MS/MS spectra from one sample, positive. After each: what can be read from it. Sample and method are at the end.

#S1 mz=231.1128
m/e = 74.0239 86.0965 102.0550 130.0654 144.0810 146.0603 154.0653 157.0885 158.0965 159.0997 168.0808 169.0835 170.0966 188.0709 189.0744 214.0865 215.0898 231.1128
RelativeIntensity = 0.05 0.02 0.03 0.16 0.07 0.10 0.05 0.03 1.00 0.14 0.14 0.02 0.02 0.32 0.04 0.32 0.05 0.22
Tetrahydroharman-3-carboxylic acid, C13H14N2O2, [M+H]+, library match (level 2). SMILES CC1NC(C(=O)O)Cc2c1[nH]c1ccccc21. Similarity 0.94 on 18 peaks. tR 137 s.
Fragment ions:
  74.0239 C2H4NO2+
  102.0550 C4H8NO2+
  130.0654 C9H8N+ indolylmethyl (quinolinium)
  144.0810 C10H10N+
  146.0603 C9H8NO+
  154.0653 C11H8N+
  158.0965 C11H12N+
  168.0808 C12H10N+
  170.0966 C12H12N+
  188.0709 C11H10NO2+
  214.0865 C13H12NO2+
  231.1128 precursor

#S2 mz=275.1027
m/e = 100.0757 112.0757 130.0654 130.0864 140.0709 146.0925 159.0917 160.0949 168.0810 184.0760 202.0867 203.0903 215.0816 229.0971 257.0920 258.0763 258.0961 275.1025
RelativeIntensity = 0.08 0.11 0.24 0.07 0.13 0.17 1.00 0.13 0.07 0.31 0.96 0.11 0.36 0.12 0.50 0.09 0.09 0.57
Level 4: C14H14N2O4 | [M+H]+. tR 147 s.
Fragment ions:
  100.0757 C5H10NO+
  112.0757 C6H10NO+
  130.0654 C9H8N+
  140.0709 C7H10NO2+
  159.0917 C10H11N2+
  168.0810 C12H10N+
  184.0760 C12H10NO+
  202.0867 C12H12NO2+
  215.0816 C12H11N2O2+
  229.0971 C13H13N2O2+
  257.0920 C14H13N2O3+
  258.0763 C14H12NO4+
  275.1025 precursor

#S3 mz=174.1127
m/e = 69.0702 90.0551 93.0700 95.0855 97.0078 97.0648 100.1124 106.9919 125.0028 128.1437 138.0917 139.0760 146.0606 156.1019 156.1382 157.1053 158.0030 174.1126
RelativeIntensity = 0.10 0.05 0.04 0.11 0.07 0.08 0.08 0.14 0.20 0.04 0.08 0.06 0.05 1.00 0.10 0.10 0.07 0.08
Ion C8H16NO3+, likely [M+H]+ of C8H15NO3; structure open. tR 119 s.
Candidates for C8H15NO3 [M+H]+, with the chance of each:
  8-amino-3-oxooctanoic acid, NCCCCCC(=O)CC(=O)O (0.10)
  something else (0.90)
Fragment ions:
  69.0702 C5H9+
  90.0551 C3H8NO2+
  93.0700 C7H9+
  95.0855 C7H11+
  97.0648 C6H9O+
  100.1124 C6H14N+
  138.0917 C8H12NO+
  139.0760 C8H11O2+
  156.1019 C8H14NO2+
  174.1126 precursor

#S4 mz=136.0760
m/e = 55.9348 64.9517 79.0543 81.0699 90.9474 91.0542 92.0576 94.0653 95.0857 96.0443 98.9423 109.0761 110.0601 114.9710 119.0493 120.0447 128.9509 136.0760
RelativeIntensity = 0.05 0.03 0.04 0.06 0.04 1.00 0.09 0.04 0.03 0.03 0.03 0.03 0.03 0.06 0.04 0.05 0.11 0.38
Composition C8H10NO+; not identified further. tR 109 s.
Fragment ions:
  81.0699 C6H9+
  91.0542 C7H7+
  120.0447 C7H6NO+
  136.0760 precursor

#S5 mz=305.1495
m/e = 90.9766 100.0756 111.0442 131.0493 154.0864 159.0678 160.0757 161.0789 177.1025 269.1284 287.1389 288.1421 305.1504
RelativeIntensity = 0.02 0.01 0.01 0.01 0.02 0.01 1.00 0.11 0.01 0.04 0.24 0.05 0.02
Ion C16H21N2O4+, likely [M+H]+ of C16H20N2O4; structure open. tR 155 s.
Candidates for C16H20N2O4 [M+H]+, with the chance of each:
  O=C(O)CCCCC(=O)NCCc1c[nH]c2ccc(O)cc12 (in silico) (0.20)
  something else (0.80)
Fragment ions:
  160.0757 C10H10NO+
  287.1389 C16H19N2O3+
  305.1504 precursor

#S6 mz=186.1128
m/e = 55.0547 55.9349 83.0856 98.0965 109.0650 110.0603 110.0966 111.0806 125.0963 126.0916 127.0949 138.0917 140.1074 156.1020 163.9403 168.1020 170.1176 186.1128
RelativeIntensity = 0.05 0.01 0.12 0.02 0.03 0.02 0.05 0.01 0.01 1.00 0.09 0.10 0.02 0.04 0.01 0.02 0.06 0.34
Composition C9H16NO3+; not identified further. tR 155 s.
Fragment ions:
  55.0547 C4H7+
  83.0856 C6H11+
  110.0966 C7H12N+
  126.0916 C7H12NO+
  138.0917 C8H12NO+
  156.1020 C8H14NO2+
  186.1128 precursor

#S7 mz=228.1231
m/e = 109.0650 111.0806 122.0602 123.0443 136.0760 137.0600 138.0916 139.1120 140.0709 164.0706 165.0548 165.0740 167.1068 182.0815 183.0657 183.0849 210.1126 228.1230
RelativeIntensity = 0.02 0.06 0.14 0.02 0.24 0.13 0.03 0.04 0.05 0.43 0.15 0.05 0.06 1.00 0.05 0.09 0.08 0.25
Composition C11H18NO4+; not identified further. tR 139 s.
Fragment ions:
  111.0806 C7H11O+
  122.0602 C7H8NO+
  136.0760 C8H10NO+
  137.0600 C8H9O2+
  139.1120 C9H15O+
  140.0709 C7H10NO2+
  164.0706 C9H10NO2+
  165.0548 C9H9O3+
  167.1068 C10H15O2+
  182.0815 C9H12NO3+
  183.0657 C9H11O4+
  210.1126 C11H16NO3+
  228.1230 precursor

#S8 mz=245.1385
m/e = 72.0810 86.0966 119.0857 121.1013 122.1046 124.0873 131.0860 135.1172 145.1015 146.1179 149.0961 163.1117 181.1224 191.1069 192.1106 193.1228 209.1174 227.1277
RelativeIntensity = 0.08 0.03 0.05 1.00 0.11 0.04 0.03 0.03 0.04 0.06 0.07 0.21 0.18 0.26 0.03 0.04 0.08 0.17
Ion C12H21O5+, likely [M+H]+ of C12H20O5; structure open. tR 155 s.
Fragment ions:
  119.0857 C9H11+
  121.1013 C9H13+
  145.1015 C11H13+
  149.0961 C10H13O+
  163.1117 C11H15O+
  181.1224 C11H17O2+
  191.1069 C12H15O2+
  209.1174 C12H17O3+
  227.1277 C12H19O4+

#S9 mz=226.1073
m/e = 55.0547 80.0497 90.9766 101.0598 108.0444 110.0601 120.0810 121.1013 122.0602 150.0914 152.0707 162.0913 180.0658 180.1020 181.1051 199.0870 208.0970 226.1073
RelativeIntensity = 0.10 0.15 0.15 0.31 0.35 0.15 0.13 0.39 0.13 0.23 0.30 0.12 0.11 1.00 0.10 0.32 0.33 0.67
Ion C11H16NO4+, likely [M+H]+ of C11H15NO4; structure open. tR 154 s.
Candidates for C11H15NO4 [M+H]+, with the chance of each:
  5-[2-formyl-5-(hydroxymethyl)pyrrol-1-yl]pentanoic acid, O=Cc1ccc(CO)n1CCCCC(=O)O (in silico) (0.11)
  something else (0.89)
Fragment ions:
  55.0547 C4H7+
  80.0497 C5H6N+
  101.0598 C5H9O2+
  108.0444 C6H6NO+
  110.0601 C6H8NO+
  120.0810 C8H10N+
  121.1013 C9H13+
  122.0602 C7H8NO+
  150.0914 C9H12NO+
  152.0707 C8H10NO2+
  162.0913 C10H12NO+
  180.0658 C9H10NO3+
  180.1020 C10H14NO2+
  208.0970 C11H14NO3+
  226.1073 precursor

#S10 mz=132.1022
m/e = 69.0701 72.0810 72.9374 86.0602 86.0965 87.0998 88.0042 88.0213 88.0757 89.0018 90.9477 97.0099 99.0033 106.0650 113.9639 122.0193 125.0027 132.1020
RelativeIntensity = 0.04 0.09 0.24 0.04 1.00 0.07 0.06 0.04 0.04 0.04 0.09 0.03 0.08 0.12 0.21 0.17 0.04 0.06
Ion C6H14NO2+, likely [M+H]+ of C6H13NO2; structure open. tR 146 s.
Candidates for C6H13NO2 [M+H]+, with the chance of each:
  Leucine, CC(C)CC(N)C(=O)O (0.28)
  Isoleucine, CCC(C)C(N)C(=O)O (0.12)
  Norleucine, CCCCC(N)C(=O)O (0.05)
  something else (0.55)
Fragment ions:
  72.0810 C4H10N+
  86.0965 C5H12N+
  88.0757 C4H10NO+
  132.1020 precursor

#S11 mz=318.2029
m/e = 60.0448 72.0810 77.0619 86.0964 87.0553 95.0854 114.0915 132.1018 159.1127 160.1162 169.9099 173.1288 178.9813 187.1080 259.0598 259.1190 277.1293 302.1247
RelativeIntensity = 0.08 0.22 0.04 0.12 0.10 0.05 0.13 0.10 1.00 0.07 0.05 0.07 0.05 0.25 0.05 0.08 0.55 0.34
Ion C14H28N3O5+, likely [M+H]+ of C14H27N3O5; structure open. tR 117 s.
Candidates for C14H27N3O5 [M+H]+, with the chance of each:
  Ser-Val-Leu, CC(C)CC(NC(=O)C(NC(=O)C(N)CO)C(C)C)C(=O)O (0.06)
  Ser-Val-Ile, CCC(C)C(NC(=O)C(NC(=O)C(N)CO)C(C)C)C(=O)O (0.06)
  something else (0.88)
Fragment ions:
  60.0448 C2H6NO+
  72.0810 C4H10N+
  86.0964 C5H12N+
  87.0553 C3H7N2O+
  95.0854 C7H11+
  114.0915 C6H12NO+
  132.1018 C6H14NO2+
  159.1127 C7H15N2O2+
  173.1288 C8H17N2O2+
  187.1080 C8H15N2O3+

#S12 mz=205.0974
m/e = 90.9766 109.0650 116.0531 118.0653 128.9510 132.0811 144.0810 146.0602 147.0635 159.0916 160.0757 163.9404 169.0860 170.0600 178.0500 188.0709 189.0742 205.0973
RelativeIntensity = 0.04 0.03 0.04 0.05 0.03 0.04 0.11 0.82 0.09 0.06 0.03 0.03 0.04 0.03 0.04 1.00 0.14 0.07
[M+H]+, C11H12N2O2, NC(Cc1c[nH]c2ccccc12)C(=O)O, Tryptophan [level 2] The spectrum does not separate it from O=C(O)CNCc1c[nH]c2ccccc12. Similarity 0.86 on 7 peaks. tR 58 s.
Fragment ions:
  118.0653 C8H8N+
  132.0811 C9H10N+
  144.0810 C10H10N+
  146.0602 C9H8NO+
  159.0916 C10H11N2+
  160.0757 C10H10NO+
  170.0600 C11H8NO+
  188.0709 C11H10NO2+
  205.0973 precursor

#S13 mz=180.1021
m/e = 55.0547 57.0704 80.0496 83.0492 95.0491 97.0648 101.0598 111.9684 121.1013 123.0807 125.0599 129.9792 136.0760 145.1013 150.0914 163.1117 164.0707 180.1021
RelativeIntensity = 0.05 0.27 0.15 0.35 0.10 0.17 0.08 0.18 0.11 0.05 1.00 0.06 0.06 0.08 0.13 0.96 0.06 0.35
Composition C10H14NO2+; not identified further. tR 152 s.
Fragment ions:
  55.0547 C4H7+
  57.0704 C4H9+
  80.0496 C5H6N+
  83.0492 C5H7O+
  95.0491 C6H7O+
  97.0648 C6H9O+
  101.0598 C5H9O2+
  121.1013 C9H13+
  123.0807 C8H11O+
  125.0599 C7H9O2+
  136.0760 C8H10NO+
  150.0914 C9H12NO+
  164.0707 C9H10NO2+
  180.1021 precursor

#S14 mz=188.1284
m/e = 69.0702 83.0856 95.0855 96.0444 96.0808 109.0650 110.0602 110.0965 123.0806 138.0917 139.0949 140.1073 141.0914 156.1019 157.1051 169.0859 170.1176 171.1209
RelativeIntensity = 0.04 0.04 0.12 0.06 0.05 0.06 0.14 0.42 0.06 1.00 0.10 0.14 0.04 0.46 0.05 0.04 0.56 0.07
Composition C9H18NO3+; not identified further. tR 136 s.
Fragment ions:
  69.0702 C5H9+
  83.0856 C6H11+
  95.0855 C7H11+
  96.0444 C5H6NO+
  96.0808 C6H10N+
  109.0650 C7H9O+
  110.0602 C6H8NO+
  110.0965 C7H12N+
  123.0806 C8H11O+
  138.0917 C8H12NO+
  140.1073 C8H14NO+
  141.0914 C8H13O2+
  156.1019 C8H14NO2+
  170.1176 C9H16NO2+

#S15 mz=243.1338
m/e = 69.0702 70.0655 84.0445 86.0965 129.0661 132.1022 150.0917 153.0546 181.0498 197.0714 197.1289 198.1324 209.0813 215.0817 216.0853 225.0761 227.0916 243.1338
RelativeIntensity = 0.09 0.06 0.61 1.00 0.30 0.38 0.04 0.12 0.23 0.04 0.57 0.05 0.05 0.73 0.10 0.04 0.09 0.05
Composition C11H19N2O4+; not identified further. tR 130 s.
Fragment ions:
  69.0702 C5H9+
  70.0655 C4H8N+
  84.0445 C4H6NO+
  86.0965 C5H12N+
  129.0661 C5H9N2O2+
  132.1022 C6H14NO2+
  150.0917 C9H12NO+
  153.0546 C8H9O3+
  197.1289 C10H17N2O2+
  243.1338 precursor

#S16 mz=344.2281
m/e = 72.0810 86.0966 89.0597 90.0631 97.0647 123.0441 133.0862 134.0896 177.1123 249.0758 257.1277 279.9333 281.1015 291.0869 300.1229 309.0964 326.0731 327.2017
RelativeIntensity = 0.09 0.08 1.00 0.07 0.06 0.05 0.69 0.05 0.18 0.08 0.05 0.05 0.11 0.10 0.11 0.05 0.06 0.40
C14H30O8, seen as [M+NH4]+; assigned to heptaethylene glycol, OCCOCCOCCOCCOCCOCCOCCO. tR 133 s.
Candidates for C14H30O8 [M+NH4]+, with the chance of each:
  heptaethylene glycol, OCCOCCOCCOCCOCCOCCOCCO (0.91)
  something else (0.09)
Fragment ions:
  89.0597 C4H9O2+ (piece *CCOCCO)
  97.0647 C6H9O+
  123.0441 C7H7O2+
  133.0862 C6H13O3+ (piece *CCOCCOCCO)
  177.1123 C8H17O4+ (piece *CCOCCOCCOCCO)
  327.2017 C14H31O8+

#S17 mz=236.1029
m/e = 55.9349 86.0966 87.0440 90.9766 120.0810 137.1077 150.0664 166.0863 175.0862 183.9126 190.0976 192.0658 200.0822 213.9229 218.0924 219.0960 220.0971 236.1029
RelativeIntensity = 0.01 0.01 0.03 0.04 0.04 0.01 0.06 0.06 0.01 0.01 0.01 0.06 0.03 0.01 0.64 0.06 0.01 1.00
Ion C11H14N3O3+, likely [M+H]+ of C11H13N3O3; structure open. tR 57 s.
Candidates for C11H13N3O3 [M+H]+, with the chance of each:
  4-[(2-oxo-1,3-dihydrobenzimidazol-5-yl)amino]butanoic acid, O=C(O)CCCNc1ccc2[nH]c(=O)[nH]c2c1 (0.49)
  something else (0.51)
Fragment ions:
  87.0440 C4H7O2+
  120.0810 C8H10N+
  150.0664 C7H8N3O+
  166.0863 C9H12NO2+
  192.0658 C10H10NO3+
  218.0924 C11H12N3O2+
  236.1029 precursor

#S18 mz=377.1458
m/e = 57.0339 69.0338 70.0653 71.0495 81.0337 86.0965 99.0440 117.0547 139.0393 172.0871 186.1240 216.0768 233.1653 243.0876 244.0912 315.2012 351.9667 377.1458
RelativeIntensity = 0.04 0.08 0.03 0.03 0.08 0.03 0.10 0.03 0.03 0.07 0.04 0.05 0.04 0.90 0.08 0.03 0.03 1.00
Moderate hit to Riboflavin, Cc1cc2nc3c(O)nc(=O)nc-3n(CC(O)C(O)C(O)CO)c2cc1C; C17H20N4O6 as [M+H]+. The formula is firmer than the structure. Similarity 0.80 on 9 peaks. tR 147 s.
Fragment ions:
  57.0339 C3H5O+
  69.0338 C4H5O+
  71.0495 C4H7O+
  81.0337 C5H5O+
  99.0440 C5H7O2+
  117.0547 C5H9O3+
  172.0871 C10H10N3+
  216.0768 C11H10N3O2+
  243.0876 C12H11N4O2+
  377.1458 precursor

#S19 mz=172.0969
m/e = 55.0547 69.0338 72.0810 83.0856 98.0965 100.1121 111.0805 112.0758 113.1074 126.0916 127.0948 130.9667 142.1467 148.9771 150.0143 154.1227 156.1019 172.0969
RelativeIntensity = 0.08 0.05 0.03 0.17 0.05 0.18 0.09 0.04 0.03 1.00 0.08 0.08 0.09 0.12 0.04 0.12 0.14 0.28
Ion C8H14NO3+, likely [M+H]+ of C8H13NO3; structure open. tR 126 s.
Fragment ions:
  55.0547 C4H7+
  69.0338 C4H5O+
  83.0856 C6H11+
  98.0965 C6H12N+
  100.1121 C6H14N+
  111.0805 C7H11O+
  112.0758 C6H10NO+
  126.0916 C7H12NO+
  172.0969 precursor

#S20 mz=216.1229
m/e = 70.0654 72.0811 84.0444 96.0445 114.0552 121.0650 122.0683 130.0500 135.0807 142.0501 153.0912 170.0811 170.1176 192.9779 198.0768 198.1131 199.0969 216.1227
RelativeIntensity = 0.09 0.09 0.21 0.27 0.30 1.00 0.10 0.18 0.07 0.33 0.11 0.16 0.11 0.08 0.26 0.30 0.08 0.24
Ion C10H18NO4+, likely [M+H]+ of C10H17NO4; structure open. tR 53 s.
Candidates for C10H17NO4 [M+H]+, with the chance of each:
  CC(C)(O)CCN1C(=O)CCC1C(=O)O (0.42)
  something else (0.58)
Fragment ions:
  70.0654 C4H8N+
  72.0811 C4H10N+
  84.0444 C4H6NO+
  96.0445 C5H6NO+
  114.0552 C5H8NO2+
  121.0650 C8H9O+
  130.0500 C5H8NO3+
  135.0807 C9H11O+
  142.0501 C6H8NO3+
  153.0912 C9H13O2+
  170.0811 C8H12NO3+
  170.1176 C9H16NO2+
  198.1131 C10H16NO3+
  199.0969 C10H15O4+
  216.1227 precursor

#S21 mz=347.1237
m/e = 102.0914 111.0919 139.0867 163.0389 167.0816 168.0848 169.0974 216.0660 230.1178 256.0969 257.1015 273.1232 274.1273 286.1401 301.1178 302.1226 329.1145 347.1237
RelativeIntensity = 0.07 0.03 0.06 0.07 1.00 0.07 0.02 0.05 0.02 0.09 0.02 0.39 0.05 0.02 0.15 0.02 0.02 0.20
Ion C17H19N2O6+, likely [M+H]+ of C17H18N2O6; structure open. tR 65 s.
Fragment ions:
  102.0914 C5H12NO+
  139.0867 C7H11N2O+
  163.0389 C9H7O3+
  167.0816 C8H11N2O2+
  216.0660 C12H10NO3+
  256.0969 C15H14NO3+
  273.1232 C15H17N2O3+
  301.1178 C16H17N2O4+
  347.1237 precursor

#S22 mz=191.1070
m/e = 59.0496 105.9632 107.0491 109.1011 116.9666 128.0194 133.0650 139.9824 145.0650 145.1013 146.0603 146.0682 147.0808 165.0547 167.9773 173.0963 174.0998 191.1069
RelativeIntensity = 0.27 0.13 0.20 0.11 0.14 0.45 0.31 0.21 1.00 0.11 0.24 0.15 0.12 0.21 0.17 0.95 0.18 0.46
Composition C12H15O2+; not identified further. tR 124 s.
Fragment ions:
  59.0496 C3H7O+
  107.0491 C7H7O+
  109.1011 C8H13+
  133.0650 C9H9O+
  145.0650 C10H9O+
  145.1013 C11H13+
  147.0808 C10H11O+
  173.0963 C12H13O+
  191.1069 precursor

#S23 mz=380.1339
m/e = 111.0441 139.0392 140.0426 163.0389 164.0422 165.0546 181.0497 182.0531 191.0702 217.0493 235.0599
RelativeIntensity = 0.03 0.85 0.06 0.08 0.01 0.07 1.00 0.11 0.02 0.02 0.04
Ion C18H22NO8+, likely [M+NH4]+ of C18H18O8; structure open. tR 126 s.
Fragment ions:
  139.0392 C7H7O3+
  163.0389 C9H7O3+
  165.0546 C9H9O3+
  181.0497 C9H9O4+

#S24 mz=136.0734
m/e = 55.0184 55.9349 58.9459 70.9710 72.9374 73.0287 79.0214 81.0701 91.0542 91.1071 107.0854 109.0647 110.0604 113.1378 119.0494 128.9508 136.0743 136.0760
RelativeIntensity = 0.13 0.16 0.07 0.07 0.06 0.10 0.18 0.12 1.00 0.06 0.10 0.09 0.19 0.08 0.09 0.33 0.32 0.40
Composition C8H10NO+; not identified further. tR 60 s.
Fragment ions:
  55.0184 C3H3O+
  81.0701 C6H9+
  91.0542 C7H7+
  109.0647 C7H9O+
  110.0604 C6H8NO+
  119.0494 C8H7O+
  136.0743 precursor
  136.0760 precursor

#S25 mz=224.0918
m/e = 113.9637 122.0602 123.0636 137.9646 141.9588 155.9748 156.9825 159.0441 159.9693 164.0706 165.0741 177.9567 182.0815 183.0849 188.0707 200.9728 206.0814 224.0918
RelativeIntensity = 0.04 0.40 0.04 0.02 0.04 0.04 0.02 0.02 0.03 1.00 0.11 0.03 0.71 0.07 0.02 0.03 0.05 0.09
Ion C11H14NO4+, likely [M+H]+ of C11H13NO4; structure open. Likely class: Phenylpropanoic acids. tR 140 s.
Candidates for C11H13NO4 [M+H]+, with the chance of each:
  3-(3-acetamido-4-hydroxyphenyl)propanoic acid, CC(=O)Nc1cc(CCC(=O)O)ccc1O (0.26)
  something else (0.74)
Fragment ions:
  122.0602 C7H8NO+
  164.0706 C9H10NO2+
  182.0815 C9H12NO3+
  206.0814 C11H12NO3+
  224.0918 precursor

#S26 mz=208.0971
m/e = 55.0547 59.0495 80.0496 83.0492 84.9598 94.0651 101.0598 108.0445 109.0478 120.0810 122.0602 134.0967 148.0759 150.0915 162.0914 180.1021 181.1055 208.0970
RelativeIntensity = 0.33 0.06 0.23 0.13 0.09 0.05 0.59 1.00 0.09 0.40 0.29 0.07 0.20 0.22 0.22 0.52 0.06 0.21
Composition C11H14NO3+; not identified further. tR 152 s.
Fragment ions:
  55.0547 C4H7+
  59.0495 C3H7O+
  80.0496 C5H6N+
  83.0492 C5H7O+
  94.0651 C6H8N+
  101.0598 C5H9O2+
  108.0445 C6H6NO+
  120.0810 C8H10N+
  122.0602 C7H8NO+
  134.0967 C9H12N+
  148.0759 C9H10NO+
  150.0915 C9H12NO+
  162.0914 C10H12NO+
  180.1021 C10H14NO2+
  208.0970 precursor

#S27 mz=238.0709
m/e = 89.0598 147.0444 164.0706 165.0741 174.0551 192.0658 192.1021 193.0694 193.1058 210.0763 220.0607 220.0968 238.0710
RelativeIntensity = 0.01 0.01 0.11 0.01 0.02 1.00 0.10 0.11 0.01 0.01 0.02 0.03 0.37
Ion C11H12NO5+, likely [M+H]+ of C11H11NO5; structure open. tR 42 s.
Fragment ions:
  164.0706 C9H10NO2+
  192.0658 C10H10NO3+
  238.0710 precursor

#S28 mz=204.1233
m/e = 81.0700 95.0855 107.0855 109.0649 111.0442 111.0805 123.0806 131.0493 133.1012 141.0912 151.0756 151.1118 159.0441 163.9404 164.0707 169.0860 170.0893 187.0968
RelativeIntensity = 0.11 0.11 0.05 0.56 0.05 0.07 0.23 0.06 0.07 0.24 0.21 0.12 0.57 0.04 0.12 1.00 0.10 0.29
Ion C9H18NO4+, likely [M+NH4]+ of C9H14O4; structure open. tR 142 s.
Candidates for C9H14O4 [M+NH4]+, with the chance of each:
  1,1-Cyclopentanediacetic acid, O=C(O)CC1(CC(=O)O)CCCC1 (0.18)
  something else (0.82)
Fragment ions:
  81.0700 C6H9+
  95.0855 C7H11+
  107.0855 C8H11+
  109.0649 C7H9O+
  111.0442 C6H7O2+
  111.0805 C7H11O+
  123.0806 C8H11O+
  141.0912 C8H13O2+
  151.0756 C9H11O2+
  169.0860 C9H13O3+
  187.0968 C9H15O4+

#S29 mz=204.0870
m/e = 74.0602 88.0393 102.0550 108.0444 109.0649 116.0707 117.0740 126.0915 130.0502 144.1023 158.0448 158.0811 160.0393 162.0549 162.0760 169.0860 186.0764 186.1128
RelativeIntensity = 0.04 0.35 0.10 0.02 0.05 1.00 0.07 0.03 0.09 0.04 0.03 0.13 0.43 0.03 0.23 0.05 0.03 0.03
Ion C8H14NO5+, likely [M+H]+ of C8H13NO5; structure open. tR 45 s.
Fragment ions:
  74.0602 C3H8NO+
  88.0393 C3H6NO2+
  102.0550 C4H8NO2+
  109.0649 C7H9O+
  116.0707 C5H10NO2+
  130.0502 C5H8NO3+
  158.0811 C7H12NO3+
  162.0760 C6H12NO4+

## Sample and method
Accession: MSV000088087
